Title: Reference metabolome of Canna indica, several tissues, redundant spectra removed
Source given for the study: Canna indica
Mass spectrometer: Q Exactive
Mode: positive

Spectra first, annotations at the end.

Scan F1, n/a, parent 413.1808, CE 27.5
peaks = [(55.0551,0.228,"C4H7+"),(67.0551,0.363,"C5H7+"),(69.0343,0.321,"C4H5O+"),(79.0549,0.363,"C6H7+"),(81.0706,0.997,"C6H9+"),(85.0289,0.231,"C4H5O2+"),(91.0548,0.281,"C7H7+"),(93.0705,0.372,"C7H9+"),(95.0497,0.603,"C6H7O+"),(97.0653,0.303,"C6H9O+"),(100.1127,0.340),(105.0704,0.596,"C8H9+"),(107.0859,0.253,"C8H11+"),(109.0652,0.561,"C7H9O+"),(119.0863,0.232,"C9H11+"),(121.0653,0.241,"C8H9O+"),(123.0442,0.216,"C7H7O2+"),(125.0599,0.275,"C7H9O2+"),(127.0757,0.285,"C7H11O2+"),(131.0854,0.287,"C10H11+"),(137.0597,0.487,"C8H9O2+"),(143.0704,0.233,"C7H11O3+"),(145.1012,0.882,"C11H13+"),(159.1170,0.365,"C12H15+"),(163.1120,0.393,"C11H15O+"),(173.0961,0.437,"C12H13O+"),(187.1118,0.921,"C13H15O+"),(191.1066,0.591,"C12H15O2+"),(205.1227,0.638,"C13H17O2+"),(209.1172,0.436,"C12H17O3+"),(210.1491,0.331),(215.1064,0.661,"C14H15O2+"),(233.1171,0.712,"C14H17O3+"),(251.1279,1.000,"C14H19O4+"),(331.7479,0.237),(413.1808,0.616,"precursor")]
Scan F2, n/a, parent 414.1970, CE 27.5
peaks = [(53.0393,0.032),(69.0343,0.092,"C4H5O+"),(70.0459,0.040),(71.0498,0.043,"C4H7O+"),(81.0343,0.125,"C5H5O+"),(85.0291,0.678,"C4H5O2+"),(97.0291,0.197,"C5H5O2+"),(99.0446,0.350,"C5H7O2+"),(103.0394,0.990,"C4H7O3+"),(109.0288,0.133,"C6H5O2+"),(127.0392,1.000,"C6H7O3+"),(145.0496,0.672,"C6H9O4+"),(163.0602,0.712,"C6H11O5+"),(187.0601,0.045,"C8H11O5+"),(205.0709,0.045,"C8H13O6+"),(271.0803,0.069),(289.0920,0.085),(307.1023,0.212)]
Scan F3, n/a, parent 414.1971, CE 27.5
peaks = [(69.0345,0.084,"C4H5O+"),(69.9407,0.053),(71.0499,0.038),(73.0291,0.031),(81.0343,0.111,"C5H5O+"),(85.0291,0.744,"C4H5O2+"),(97.0289,0.204,"C5H5O2+"),(99.0446,0.358,"C5H7O2+"),(103.0395,0.960,"C4H7O3+"),(109.0288,0.141,"C6H5O2+"),(127.0393,1.000,"C6H7O3+"),(145.0497,0.616,"C6H9O4+"),(163.0603,0.642,"C6H11O5+"),(187.0603,0.043,"C8H11O5+"),(205.0709,0.045,"C8H13O6+"),(271.0817,0.061),(289.0921,0.062),(307.1024,0.205)]
Scan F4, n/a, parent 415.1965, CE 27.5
peaks = [(67.0550,0.202,"C5H7+"),(69.0343,0.353,"C4H5O+"),(79.0550,0.320,"C6H7+"),(81.0342,0.588,"C5H5O+"),(81.0706,0.574,"C6H9+"),(83.0500,0.425,"C5H7O+"),(85.0290,0.232,"C4H5O2+"),(93.0705,0.675,"C7H9+"),(95.0499,0.241,"C6H7O+"),(95.0861,0.424,"C7H11+"),(97.0654,0.411,"C6H9O+"),(99.0446,0.307,"C5H7O2+"),(105.0703,0.501,"C8H9+"),(107.0859,0.372,"C8H11+"),(109.0289,0.402,"C6H5O2+"),(109.0653,0.270,"C7H9O+"),(111.0808,0.365,"C7H11O+"),(119.0859,0.285,"C9H11+"),(121.0652,0.571,"C8H9O+"),(125.0599,0.414,"C7H9O2+"),(127.0393,1.000,"C6H7O3+"),(133.1014,0.268,"C10H13+"),(139.0755,0.231,"C8H11O2+"),(143.0706,0.340,"C7H11O3+"),(147.1169,0.685,"C11H15+"),(169.1221,0.413,"C10H17O2+"),(175.1122,0.379,"C12H15O+"),(187.0601,0.293,"C8H11O5+"),(189.1272,0.259,"C13H17O+"),(193.1225,0.499,"C12H17O2+"),(199.1118,0.276,"C14H15O+"),(211.1332,0.598,"C12H19O3+"),(217.1225,0.822,"C14H17O2+"),(229.1429,0.211),(235.1329,0.958,"C14H19O3+"),(253.1436,0.597,"C14H21O4+")]
Scan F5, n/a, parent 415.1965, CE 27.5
peaks = [(69.0343,0.333,"C4H5O+"),(69.0707,0.255,"C5H9+"),(79.0550,0.280,"C6H7+"),(81.0342,0.724,"C5H5O+"),(81.0706,0.588,"C6H9+"),(83.0498,0.445,"C5H7O+"),(85.0291,0.228,"C4H5O2+"),(91.0549,0.237,"C7H7+"),(93.0705,0.702,"C7H9+"),(95.0861,0.478,"C7H11+"),(97.0654,0.434,"C6H9O+"),(99.0446,0.451,"C5H7O2+"),(105.0704,0.535,"C8H9+"),(107.0859,0.416,"C8H11+"),(109.0289,0.538,"C6H5O2+"),(109.0651,0.315,"C7H9O+"),(111.0809,0.440,"C7H11O+"),(119.0858,0.286,"C9H11+"),(121.0651,0.593,"C8H9O+"),(125.0600,0.441,"C7H9O2+"),(127.0392,0.974,"C6H7O3+"),(133.1013,0.302,"C10H13+"),(135.0806,0.233,"C9H11O+"),(143.0703,0.418,"C7H11O3+"),(147.1168,0.581,"C11H15+"),(157.1012,0.247,"C12H13+"),(165.1273,0.234,"C11H17O+"),(169.1224,0.446,"C10H17O2+"),(175.1118,0.456,"C12H15O+"),(189.1278,0.309,"C13H17O+"),(193.1226,0.501,"C12H17O2+"),(199.1117,0.224,"C14H15O+"),(211.1329,0.557,"C12H19O3+"),(217.1225,0.972,"C14H17O2+"),(235.1329,1.000,"C14H19O3+"),(253.1436,0.659,"C14H21O4+")]
Scan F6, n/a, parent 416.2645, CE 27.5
peaks = [(55.0188,0.194,"C3H3O+"),(55.0552,0.164,"C4H7+"),(57.0344,0.140,"C3H5O+"),(67.0551,0.215,"C5H7+"),(69.0344,0.272,"C4H5O+"),(79.0550,0.210,"C6H7+"),(81.0343,0.274,"C5H5O+"),(81.0707,0.233,"C6H9+"),(83.0498,0.156,"C5H7O+"),(83.0863,0.146,"C6H11+"),(85.0292,0.784,"C4H5O2+"),(87.0084,0.279,"C3H3O3+"),(91.0547,0.162,"C7H7+"),(93.0705,0.233,"C7H9+"),(97.0290,0.364,"C5H5O2+"),(99.0446,0.159,"C5H7O2+"),(105.0187,0.389,"C3H5O4+"),(107.0861,0.127,"C8H11+"),(109.0289,0.248,"C6H5O2+"),(109.0652,0.286,"C7H9O+"),(111.0443,0.140,"C6H7O2+"),(119.0860,0.128,"C9H11+"),(127.0393,0.636,"C6H7O3+"),(135.1169,0.153,"C10H15+"),(145.0498,0.473,"C6H9O4+"),(145.1017,0.153,"C11H13+"),(159.0291,0.207,"C6H7O5+"),(163.1122,0.299,"C11H15O+"),(191.1069,0.119,"C12H15O2+"),(209.1179,0.222,"C12H17O3+"),(227.1281,0.257,"C12H19O4+"),(231.0504,0.244,"C9H11O7+"),(283.1542,1.000,"C15H23O5+"),(289.1791,0.176),(307.1913,0.112,"C18H27O4+"),(381.2276,0.689,"C21H33O6+")]
Scan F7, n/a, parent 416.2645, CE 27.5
peaks = [(55.0551,0.197,"C4H7+"),(57.0344,0.180,"C3H5O+"),(67.0552,0.214,"C5H7+"),(79.0551,0.244,"C6H7+"),(81.0341,0.142,"C5H5O+"),(81.0706,0.306,"C6H9+"),(83.0134,0.085,"C4H3O2+"),(83.0498,0.190,"C5H7O+"),(83.0863,0.165,"C6H11+"),(91.0550,0.161,"C7H7+"),(93.0706,0.311,"C7H9+"),(95.0498,0.086,"C6H7O+"),(95.0862,0.126,"C7H11+"),(97.0654,0.126,"C6H9O+"),(105.0704,0.104,"C8H9+"),(107.0495,0.095,"C7H7O+"),(107.0863,0.192,"C8H11+"),(109.0653,0.091,"C7H9O+"),(111.0445,0.140,"C6H7O2+"),(117.0703,0.113,"C9H9+"),(119.0858,0.151,"C9H11+"),(121.1017,0.091,"C9H13+"),(123.0808,0.102,"C8H11O+"),(135.1170,0.160,"C10H15+"),(145.1017,0.169,"C11H13+"),(153.1276,0.136,"C10H17O+"),(163.1118,0.292,"C11H15O+"),(181.1224,0.154,"C11H17O2+"),(191.1070,0.102,"C12H15O2+"),(200.1653,0.095,"C11H22NO2+"),(209.1178,0.229,"C12H17O3+"),(227.1280,0.261,"C12H19O4+"),(283.1542,0.746,"C15H23O5+"),(289.1799,0.195,"C18H25O3+"),(307.1900,0.088),(381.2273,1.000,"C21H33O6+")]
Scan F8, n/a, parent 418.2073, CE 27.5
peaks = [(55.0551,0.057,"C4H7+"),(69.0344,0.062,"C4H5O+"),(79.0547,0.039),(81.0705,0.044,"C6H9+"),(83.0498,0.054,"C5H7O+"),(85.0291,0.128,"C4H5O2+"),(91.0549,0.100,"C7H7+"),(93.0705,0.144,"C7H9+"),(95.0859,0.063,"C7H11+"),(97.0291,0.037),(105.0705,0.055,"C8H9+"),(107.0860,0.149,"C8H11+"),(111.0445,0.033),(119.0495,0.039),(119.0857,0.042,"C9H11+"),(121.0651,0.119,"C8H9O+"),(123.0807,0.397,"C8H11O+"),(127.0389,0.031),(133.1013,0.075,"C10H13+"),(135.1169,0.090,"C10H15+"),(137.0598,0.076,"C8H9O2+"),(145.0495,0.032),(147.1167,0.078,"C11H15+"),(149.0235,0.033),(149.0598,0.062,"C9H9O2+"),(151.0755,0.194,"C9H11O2+"),(165.0549,0.105,"C9H9O3+"),(167.0704,0.300,"C9H11O3+"),(175.1118,0.199,"C12H15O+"),(179.1069,0.073,"C11H15O2+"),(193.1224,0.049,"C12H17O2+"),(203.1067,0.097,"C13H15O2+"),(221.1173,1.000,"C13H17O3+")]
Scan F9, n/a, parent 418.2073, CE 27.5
peaks = [(103.0546,0.063,"C8H7+"),(120.0811,1.000),(166.0865,0.535,"C9H12NO2+")]
Scan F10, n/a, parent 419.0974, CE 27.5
peaks = [(73.0292,0.130,"C3H5O2+"),(153.0184,0.039,"C7H5O4+"),(287.0551,1.000,"C15H11O6+")]
Scan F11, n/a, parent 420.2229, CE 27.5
peaks = [(55.0551,0.060,"C4H7+"),(67.0552,0.058,"C5H7+"),(71.0499,0.216,"C4H7O+"),(79.0549,0.098,"C6H7+"),(85.0292,0.056,"C4H5O2+"),(91.0548,0.136,"C7H7+"),(93.0705,0.156,"C7H9+"),(95.0496,0.061,"C6H7O+"),(95.0864,0.058,"C7H11+"),(105.0704,0.209,"C8H9+"),(107.0860,0.731,"C8H11+"),(119.0858,0.348,"C9H11+"),(121.0651,0.094,"C8H9O+"),(123.0445,0.091,"C7H7O2+"),(123.0810,0.061,"C8H11O+"),(125.0964,0.042,"C8H13O+"),(131.0856,0.064,"C10H11+"),(133.1016,0.102,"C10H13+"),(135.0806,0.291,"C9H11O+"),(135.1170,0.237,"C10H15+"),(147.0803,0.077,"C10H11O+"),(147.1170,0.132,"C11H15+"),(151.0754,0.127,"C9H11O2+"),(153.0912,0.508,"C9H13O2+"),(159.1170,0.435,"C12H15+"),(161.1325,0.124,"C12H17+"),(163.0753,0.062,"C10H11O2+"),(163.1121,0.078,"C11H15O+"),(165.0913,0.151,"C10H13O2+"),(177.1278,0.207,"C12H17O+"),(179.1066,0.113,"C11H15O2+"),(181.0863,0.092,"C10H13O3+"),(187.1113,0.082),(193.1227,0.117,"C12H17O2+"),(205.1225,0.605,"C13H17O2+"),(223.1330,1.000,"C13H19O3+")]
Scan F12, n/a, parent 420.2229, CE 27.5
peaks = [(79.0550,0.064,"C6H7+"),(81.0706,1.000,"C6H9+"),(85.0291,0.070,"C4H5O2+"),(87.0082,0.031),(95.0861,0.151,"C7H11+"),(97.0289,0.042,"C5H5O2+"),(105.0187,0.067,"C3H5O4+"),(127.0392,0.078,"C6H7O3+"),(137.1326,0.230,"C10H17+"),(145.0496,0.050,"C6H9O4+")]
Scan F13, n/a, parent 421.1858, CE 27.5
peaks = [(69.0343,0.053,"C4H5O+"),(79.0550,0.060,"C6H7+"),(81.0706,0.056,"C6H9+"),(91.0548,0.060,"C7H7+"),(93.0705,0.032),(105.0704,0.079,"C8H9+"),(107.0496,0.039),(107.0860,0.176,"C8H11+"),(109.0289,0.049,"C6H5O2+"),(109.1015,0.060,"C8H13+"),(119.0860,0.042,"C9H11+"),(121.1015,0.111,"C9H13+"),(122.0730,0.052),(127.0392,0.110,"C6H7O3+"),(131.0857,0.033),(133.1013,1.000,"C10H13+"),(135.0805,0.069,"C9H11O+"),(137.0962,0.552,"C9H13O+"),(149.1327,0.077,"C11H17+"),(173.1327,0.065,"C13H17+"),(191.1431,0.482,"C13H19O+"),(213.0394,0.032)]
Scan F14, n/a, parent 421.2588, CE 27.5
peaks = [(55.0187,0.081,"C3H3O+"),(55.0551,0.339,"C4H7+"),(67.0551,0.221,"C5H7+"),(69.0706,0.078,"C5H9+"),(79.0549,0.302,"C6H7+"),(81.0706,0.255,"C6H9+"),(83.0863,0.152,"C6H11+"),(91.0549,0.152,"C7H7+"),(93.0704,0.137,"C7H9+"),(95.0497,0.097,"C6H7O+"),(95.0861,0.115,"C7H11+"),(97.0653,0.103,"C6H9O+"),(97.1018,0.314,"C7H13+"),(105.0704,0.126,"C8H9+"),(107.0496,0.252,"C7H7O+"),(107.0860,0.171,"C8H11+"),(117.0701,0.062,"C9H9+"),(119.0858,0.083,"C9H11+"),(121.0650,0.144,"C8H9O+"),(125.0964,0.199,"C8H13O+"),(129.0700,0.063,"C10H9+"),(131.0856,0.067,"C10H11+"),(143.0855,0.063,"C11H11+"),(145.0648,0.124,"C10H9O+"),(145.1009,0.062,"C11H13+"),(153.0910,0.074,"C9H13O2+"),(189.1122,0.098,"C9H17O4+"),(193.1219,0.067),(233.1535,0.076,"C15H21O2+"),(235.1323,0.063),(241.1438,0.086,"C13H21O4+"),(273.1486,0.156,"C17H21O3+"),(349.2162,0.196),(367.2269,0.570,"C24H31O3+"),(385.2374,1.000,"C24H33O4+"),(403.2478,0.424)]
Scan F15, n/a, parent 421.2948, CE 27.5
peaks = [(55.0551,0.066,"C4H7+"),(57.0344,0.110,"C3H5O+"),(57.0708,0.351,"C4H9+"),(67.0551,0.127,"C5H7+"),(69.0707,0.112,"C5H9+"),(79.0549,0.080,"C6H7+"),(81.0706,0.215,"C6H9+"),(85.0655,0.161,"C5H9O+"),(91.0549,0.067,"C7H7+"),(93.0704,0.117,"C7H9+"),(95.0861,0.167,"C7H11+"),(97.0653,0.043,"C6H9O+"),(105.0703,0.057,"C8H9+"),(107.0861,0.126,"C8H11+"),(109.0652,0.147,"C7H9O+"),(109.1016,0.076,"C8H13+"),(111.0811,0.048,"C7H11O+"),(119.0857,0.086,"C9H11+"),(121.1015,0.067,"C9H13+"),(123.0808,0.102,"C8H11O+"),(133.1011,0.073,"C10H13+"),(135.0807,0.183,"C9H11O+"),(135.1170,0.050,"C10H15+"),(137.0598,0.230,"C8H9O2+"),(151.0755,0.084,"C9H11O2+"),(165.1276,0.067,"C11H17O+"),(177.1275,0.043,"C12H17O+"),(207.1385,0.087,"C13H19O2+"),(263.2016,0.045,"C17H27O2+"),(319.2634,0.104,"C21H35O2+"),(329.2471,0.048),(337.2733,0.060),(347.2582,1.000,"C22H35O3+"),(365.2685,0.246),(393.3002,0.112,"C24H41O4+"),(421.2951,0.806,"precursor")]
Scan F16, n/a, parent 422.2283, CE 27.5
peaks = [(74.0608,0.094,"C3H8NO+"),(86.0971,1.000,"C5H12N+"),(120.0811,0.132,"C8H10N+"),(126.0552,0.053,"C6H8NO2+"),(166.0864,0.060,"C9H12NO2+"),(239.1391,0.153,"C12H19N2O3+"),(279.1701,0.123)]
Scan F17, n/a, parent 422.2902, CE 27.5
peaks = [(57.0708,0.055,"C4H9+"),(70.0660,0.129,"C4H8N+"),(71.0863,0.024),(88.0764,0.175,"C4H10NO+"),(102.0919,0.113,"C5H12NO+"),(149.0236,0.664,"C8H5O3+"),(193.0498,0.785,"C10H9O4+"),(256.2636,0.404,"C16H34NO+"),(377.2623,0.026),(422.2903,1.000,"precursor")]
Scan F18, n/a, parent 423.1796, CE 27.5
peaks = [(61.0115,0.078,"C2H5S+"),(72.0451,0.115,"C3H6NO+"),(78.0380,0.152,"C2H8NS+"),(85.0291,0.100,"C4H5O2+"),(88.0222,0.063,"C3H6NS+"),(99.0447,0.054,"C5H7O2+"),(99.0556,0.040,"C4H7N2O+"),(102.0377,0.248,"C4H8NS+"),(103.0395,0.148,"C4H7O3+"),(109.0288,0.032),(114.0376,0.034),(120.0482,0.044,"C4H10NOS+"),(126.0552,0.164,"C6H8NO2+"),(127.0393,0.092,"C6H7O3+"),(131.0637,0.105,"C5H11N2S+"),(132.0479,0.138,"C5H10NOS+"),(142.0863,0.051,"C7H12NO2+"),(149.0745,0.482,"C5H13N2OS+"),(175.0535,0.033),(180.0657,0.116,"C9H10NO3+"),(198.0758,0.033),(261.1277,0.046,"C11H21N2O3S+"),(293.1167,1.000,"C11H21N2O5S+"),(405.1700,0.319,"C17H29N2O7S+")]

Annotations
F1 (413.1808): Composition C20H29O9+; not identified further.
F2 (414.1970): Ion C16H32NO11+, likely [M+NH4]+ of C16H28O11; structure open. Confidence 0.99.
F3 (414.1971): Ion C16H32NO11+, likely [M+NH4]+ of C16H28O11; structure open. Confidence 0.99.
F4 (415.1965): Composition C20H31O9+; not identified further.
F5 (415.1965): Composition C20H31O9+; not identified further.
F6 (416.2645): Ion C21H38NO7+, likely [M+NH4]+ of C21H34O7; structure open. Confidence 0.95.
F7 (416.2645): Ion C21H38NO7+, likely [M+NH4]+ of C21H34O7; structure open. Confidence 0.99.
F8 (418.2073): Ion C19H32NO9+, likely [M+NH4]+ of C19H28O9; structure open.
F9 (418.2073): Formula only (level 4): ion C19H32NO9+; adduct uncertain.
F10 (419.0974): Level 2: Kaempferol-3-O-arabinoside | C20H18O10 | [M+H]+ | O=c1c(OC2OCC(O)C(O)C2O)c(-c2ccc(O)cc2)oc2cc(O)cc(O)c12 Stereochemistry is not determined. Belongs to Phenylpropanoids and polyketides > Flavonoids.
F11 (420.2229): Ion C19H34NO9+, likely [M+NH4]+ of C19H30O9; structure open.
Ranked candidates for C19H30O9 [M+NH4]+: Spionoside B, CC(C=CC1(O)C2(C)COC1(C)CC(=O)C2)OC1OC(CO)C(O)C(O)C1O (0.17); CC(CCC1C(C(=O)O)=CC(=O)CC1(C)C)OC1OC(CO)C(O)C(O)C1O (0.05); other (0.78)
F12 (420.2229): Ion C19H34NO9+, likely [M+NH4]+ of C19H30O9; structure open.
Ranked candidates for C19H30O9 [M+NH4]+: C=CC(C)(CCC=C(C)C)OC1OC(COC(=O)CC(=O)O)C(O)C(O)C1O (0.44); CC(C)=CCCC(C)=CCOC1OC(COC(=O)CC(=O)O)C(O)C(O)C1O (0.33); other (0.23)
F13 (421.1858): Composition C22H29O8+; not identified further.
F14 (421.2588): Composition C24H37O6+; not identified further.
F15 (421.2948): Composition C25H41O5+; not identified further.
F16 (422.2283): Ion C21H32N3O6+, likely [M+H]+ of C21H31N3O6; structure open. Confidence 1.00.
Ranked candidates for C21H31N3O6 [M+H]+: CC(=O)NC(C(=O)NC(CC(C)C)C(=O)NC(Cc1ccccc1)C(=O)O)C(C)O (in silico) (0.21); other (0.79)
F17 (422.2902): Composition C24H40NO5+; not identified further. Confidence 0.95.
F18 (423.1796): Ion C17H31N2O8S+, likely [M+H]+ of C17H30N2O8S; structure open.
Ranked candidates for C17H30N2O8S [M+H]+: CC(C)(CO)C(O)C(=O)NCCC(=O)NCCSC(=O)CC(O)CCC(=O)O (0.11); CC(O)(CC(=O)O)CC(=O)SCCNC(=O)CCNC(=O)C(O)C(C)(C)CO (in silico) (0.05); other (0.84)
